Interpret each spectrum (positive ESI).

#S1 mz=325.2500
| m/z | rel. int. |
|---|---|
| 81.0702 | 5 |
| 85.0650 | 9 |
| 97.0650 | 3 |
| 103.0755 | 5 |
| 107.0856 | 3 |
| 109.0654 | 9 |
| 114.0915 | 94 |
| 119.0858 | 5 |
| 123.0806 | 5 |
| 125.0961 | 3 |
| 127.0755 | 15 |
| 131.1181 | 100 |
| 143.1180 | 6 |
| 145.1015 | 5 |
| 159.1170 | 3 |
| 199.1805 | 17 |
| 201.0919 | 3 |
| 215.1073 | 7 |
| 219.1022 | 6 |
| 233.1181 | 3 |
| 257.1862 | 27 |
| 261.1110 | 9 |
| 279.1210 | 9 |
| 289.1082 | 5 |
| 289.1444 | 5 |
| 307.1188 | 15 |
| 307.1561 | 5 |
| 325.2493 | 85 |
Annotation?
The ion is C18H33N2O3+. Estimated probability 1.00. It comes off at 4.2 min.
Peak formulas, by exact mass: 325.2493 = precursor; 257.1862 = C13H25N2O3+ loss of C5H8; 199.1805 = C11H23N2O+; 145.1015 = C11H13+; 143.1180 = C7H15N2O+; 131.1181 = C6H15N2O+; 127.0755 = C7H11O2+; 123.0806 = C8H11O+; 119.0858 = C9H11+; 114.0915 = C6H12NO+; 109.0654 = C7H9O+; 103.0755 = C5H11O2+; 85.0650 = C5H9O+; 81.0702 = C6H9+

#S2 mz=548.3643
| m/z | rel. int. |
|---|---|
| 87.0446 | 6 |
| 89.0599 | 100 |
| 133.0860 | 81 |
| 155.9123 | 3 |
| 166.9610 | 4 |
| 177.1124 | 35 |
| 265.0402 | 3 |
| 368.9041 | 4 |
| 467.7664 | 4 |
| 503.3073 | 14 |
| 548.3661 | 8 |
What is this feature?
Ion C24H54NO12+, likely [M+NH4]+ of C24H50O12; structure open. Class: Organooxygen compounds. Estimated probability 0.93. It comes off at 4.3 min.
Peak formulas, by exact mass: 548.3661 = precursor; 503.3073 = C22H47O12+ loss of C2H7N; 177.1124 = C8H17O4+; 133.0860 = C6H13O3+; 89.0599 = C4H9O2+; 87.0446 = C4H7O2+
Chance of each structure for C24H50O12 [M+NH4]+: 13% CCOCCOCCOCCOCCOCCOCCOCCOCCOCCOCCOCCO (in silico); 87% not listed

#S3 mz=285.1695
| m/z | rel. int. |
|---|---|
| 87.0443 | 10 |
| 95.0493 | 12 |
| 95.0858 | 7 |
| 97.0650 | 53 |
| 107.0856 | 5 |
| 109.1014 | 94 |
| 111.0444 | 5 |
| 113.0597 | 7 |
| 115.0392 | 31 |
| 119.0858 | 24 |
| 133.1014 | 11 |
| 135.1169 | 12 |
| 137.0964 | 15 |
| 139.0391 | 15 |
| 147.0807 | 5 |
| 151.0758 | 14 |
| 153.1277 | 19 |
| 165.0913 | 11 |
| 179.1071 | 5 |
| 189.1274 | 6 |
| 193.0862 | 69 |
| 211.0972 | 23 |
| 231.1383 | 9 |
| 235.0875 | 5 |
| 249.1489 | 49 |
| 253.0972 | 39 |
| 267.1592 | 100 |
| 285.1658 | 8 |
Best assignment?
The ion is C15H25O5+. Estimated probability 1.00. It comes off at 4.3 min.
Peak formulas, by exact mass: 267.1592 = C15H23O4+ loss of H2O; 249.1489 = C15H21O3+ loss of 2 H2O; 231.1383 = C15H19O2+ loss of 3 H2O; 211.0972 = C11H15O4+ loss of C4H10O; 189.1274 = C13H17O+ loss of C2H8O4; 179.1071 = C11H15O2+; 165.0913 = C10H13O2+; 153.1277 = C10H17O+; 151.0758 = C9H11O2+; 147.0807 = C10H11O+; 139.0391 = C7H7O3+; 137.0964 = C9H13O+; 135.1169 = C10H15+; 133.1014 = C10H13+; 119.0858 = C9H11+; 115.0392 = C5H7O3+; 113.0597 = C6H9O2+; 111.0444 = C6H7O2+; 109.1014 = C8H13+; 107.0856 = C8H11+; 97.0650 = C6H9O+; 95.0858 = C7H11+; 95.0493 = C6H7O+; 87.0443 = C4H7O2+

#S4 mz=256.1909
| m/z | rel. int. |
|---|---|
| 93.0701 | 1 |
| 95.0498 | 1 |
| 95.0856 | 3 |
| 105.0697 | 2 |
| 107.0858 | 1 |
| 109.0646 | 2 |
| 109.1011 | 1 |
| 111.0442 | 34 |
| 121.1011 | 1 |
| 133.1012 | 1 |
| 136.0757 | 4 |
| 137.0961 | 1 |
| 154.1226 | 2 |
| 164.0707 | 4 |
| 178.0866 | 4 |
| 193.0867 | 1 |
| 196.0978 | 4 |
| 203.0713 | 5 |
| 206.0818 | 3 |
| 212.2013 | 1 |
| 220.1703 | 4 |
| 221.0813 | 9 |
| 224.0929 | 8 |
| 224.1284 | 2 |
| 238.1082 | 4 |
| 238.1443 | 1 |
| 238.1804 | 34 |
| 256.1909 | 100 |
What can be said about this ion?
The ion is C14H26NO3+. Estimated probability 0.99. It comes off at 4.4 min.
Peak formulas, by exact mass: 256.1909 = precursor; 238.1804 = C14H24NO2+ loss of H2O; 220.1703 = C14H22NO+ loss of 2 H2O; 154.1226 = C9H16NO+; 136.0757 = C8H10NO+; 111.0442 = C6H7O2+; 109.0646 = C7H9O+; 105.0697 = C8H9+; 95.0856 = C7H11+

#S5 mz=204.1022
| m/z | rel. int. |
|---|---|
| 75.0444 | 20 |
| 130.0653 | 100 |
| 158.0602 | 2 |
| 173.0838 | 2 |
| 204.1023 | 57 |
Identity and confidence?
The ion is C12H14NO2+. Estimated probability 0.99. It comes off at 4.4 min.
Peak formulas, by exact mass: 204.1023 = precursor; 130.0653 = C9H8N+ loss of C3H6O2; 75.0444 = C3H7O2+

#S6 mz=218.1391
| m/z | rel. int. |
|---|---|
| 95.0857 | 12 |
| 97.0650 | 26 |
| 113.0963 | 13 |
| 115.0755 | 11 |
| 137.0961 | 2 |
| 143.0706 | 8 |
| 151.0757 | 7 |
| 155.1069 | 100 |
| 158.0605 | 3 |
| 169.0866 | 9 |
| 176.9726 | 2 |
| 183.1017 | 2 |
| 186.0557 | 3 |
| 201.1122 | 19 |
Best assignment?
The ion is C10H20NO4+. Estimated probability 1.00. It comes off at 4.4 min.
Peak formulas, by exact mass: 201.1122 = C10H17O4+ loss of NH3; 169.0866 = C9H13O3+ loss of CH7NO; 155.1069 = C9H15O2+ loss of CH5NO2; 151.0757 = C9H11O2+ loss of CH9NO2; 143.0706 = C7H11O3+ loss of C3H9NO; 115.0755 = C6H11O2+; 113.0963 = C7H13O+; 97.0650 = C6H9O+; 95.0857 = C7H11+

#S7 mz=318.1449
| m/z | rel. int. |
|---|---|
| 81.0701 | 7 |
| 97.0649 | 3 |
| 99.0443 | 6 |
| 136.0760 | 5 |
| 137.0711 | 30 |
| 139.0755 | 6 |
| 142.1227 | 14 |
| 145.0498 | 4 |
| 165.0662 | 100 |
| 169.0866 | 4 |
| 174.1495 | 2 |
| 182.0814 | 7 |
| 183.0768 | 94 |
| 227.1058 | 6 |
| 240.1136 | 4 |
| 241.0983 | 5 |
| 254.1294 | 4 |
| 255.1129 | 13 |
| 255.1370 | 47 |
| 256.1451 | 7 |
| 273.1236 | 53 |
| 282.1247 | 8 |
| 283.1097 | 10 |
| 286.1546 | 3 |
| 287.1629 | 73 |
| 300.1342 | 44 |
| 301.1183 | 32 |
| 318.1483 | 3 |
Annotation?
The ion is C16H20N3O4+. Estimated probability 0.99. It comes off at 4.4 min.
Peak formulas, by exact mass: 318.1483 = precursor; 301.1183 = C16H17N2O4+ loss of NH3; 300.1342 = C16H18N3O3+ loss of H2O; 282.1247 = C16H16N3O2+ loss of 2 H2O; 273.1236 = C15H17N2O3+ loss of CH3NO; 256.1451 = C15H18N3O+ loss of CH2O3; 255.1370 = C15H17N3O+•; 255.1129 = C15H15N2O2+ loss of CH5NO2; 254.1294 = C15H16N3O+ loss of CH2O2 + H2O; 241.0983 = C14H13N2O2+ loss of C2H7NO2; 240.1136 = C14H14N3O+ loss of C2H6O3; 183.0768 = C8H11N2O3+; 182.0814 = C9H12NO3+; 169.0866 = C9H13O3+; 165.0662 = C8H9N2O2+; 145.0498 = C6H9O4+; 142.1227 = C8H16NO+; 137.0711 = C7H9N2O+; 136.0760 = C8H10NO+; 99.0443 = C5H7O2+; 81.0701 = C6H9+

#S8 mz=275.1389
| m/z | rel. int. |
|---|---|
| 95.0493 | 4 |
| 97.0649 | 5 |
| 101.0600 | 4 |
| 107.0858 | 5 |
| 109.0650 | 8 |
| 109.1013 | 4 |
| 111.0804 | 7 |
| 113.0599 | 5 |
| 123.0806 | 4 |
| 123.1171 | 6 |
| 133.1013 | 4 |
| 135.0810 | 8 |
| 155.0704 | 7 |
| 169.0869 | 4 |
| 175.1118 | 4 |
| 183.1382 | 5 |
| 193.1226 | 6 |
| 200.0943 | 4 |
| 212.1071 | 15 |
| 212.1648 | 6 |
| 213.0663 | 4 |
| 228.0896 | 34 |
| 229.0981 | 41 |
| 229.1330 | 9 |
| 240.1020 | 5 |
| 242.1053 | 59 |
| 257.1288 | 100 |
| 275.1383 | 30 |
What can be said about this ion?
Ion C15H19N2O3+, likely [M+H]+ of C15H18N2O3; structure open. Estimated probability 0.90. It comes off at 4.4 min.
Peak formulas, by exact mass: 275.1383 = precursor; 257.1288 = C15H17N2O2+ loss of H2O; 242.1053 = C14H14N2O2+•; 240.1020 = C15H14NO2+ loss of H2O + NH3; 229.1330 = C14H17N2O+ loss of CH2O2; 229.0981 = C13H13N2O2+ loss of C2H6O; 228.0896 = C13H12N2O2+•; 212.1071 = C14H14NO+ loss of CH5NO2; 193.1226 = C12H17O2+ loss of C3H2N2O; 155.0704 = C8H11O3+; 135.0810 = C9H11O+; 123.1171 = C9H15+; 123.0806 = C8H11O+; 113.0599 = C6H9O2+; 111.0804 = C7H11O+; 109.0650 = C7H9O+; 107.0858 = C8H11+; 101.0600 = C5H9O2+; 97.0649 = C6H9O+

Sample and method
Organism: Pseudo-nitzschia galaxiae
Acquired on: Q-Exactive
This injection: material: culture dissolved organic matter; extract: filtered (DOM)
Study: Pseudonitzschia Metabolomes
